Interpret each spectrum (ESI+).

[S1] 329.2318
+++, above 30% of base peak: 293.2111 [C18H29O3+ loss of 2 H2O], 275.2002 [C18H27O2+ loss of 3 H2O], 170.1173, 125.0961, 121.1012, 109.1014 [C8H13+], 107.0858 [C8H11+], 105.0701 [C8H9+], 95.0859 [C7H11+], 93.0703 [C7H9+], 81.0704 [C6H9+] | ++, 5-30%: 276.2035, 155.1063 [C9H15O2+], 139.1116 [C9H15O+], 133.1011, 119.0856 [C9H11+], 111.0806 [C7H11O+], 79.0547 [C6H7+]
Annotation?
Ion formula C18H33O5+; adduct and structure open. (p = 1.00). Elutes at 3.9 min.

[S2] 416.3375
+++, above 30% of base peak: 416.3369 [precursor], 302.2321 [C16H32NO4+], 130.1226 [C7H16NO+] | ++, 5-30%: 303.2354, 230.2111 [C13H28NO2+], 131.1260 | +, below 5%: 272.2216 [C15H30NO3+], 173.1171 [C9H17O3+], 155.1064
What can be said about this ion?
Level 4: C23H45NO5 | [M+H]+. Elutes at 3.9 min.

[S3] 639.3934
+++, above 30% of base peak: 639.3956 [precursor], 552.2916 [C29H36F2N7O2+ loss of C5H13N], 484.3017, 438.2960 [C29H38F2N+], 311.1705 [C17H23F2NO2+•], 156.0767 [C6H10N3O2+], 110.0715 [C5H8N3+] | ++, 5-30%: 622.3903 [C34H48F2N8O+•], 621.3857 [C34H47F2N8O+ loss of H2O], 553.2941, 485.3052, 466.2907, 439.2998, 420.2848 [C26H38F2O2+•], 293.2107 [C11H26FN6O2+], 224.0662, 211.1326, 114.0664 [C4H8N3O+]
Annotation?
Ion C34H49F2N8O2+; neutral C34H48F2N8O2, RDBE 14; structure open. Elutes at 3.9 min.

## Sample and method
Source given for the study: Homo sapiens
Acquired on: Q Exactive
Preparation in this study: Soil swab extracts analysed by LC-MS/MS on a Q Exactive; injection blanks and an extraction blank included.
Treatment: corpse decomposition
Material: soil beneath corpse left hip
Time: 14 days since placement
Setting: pine forest
Health: post rupture
Study: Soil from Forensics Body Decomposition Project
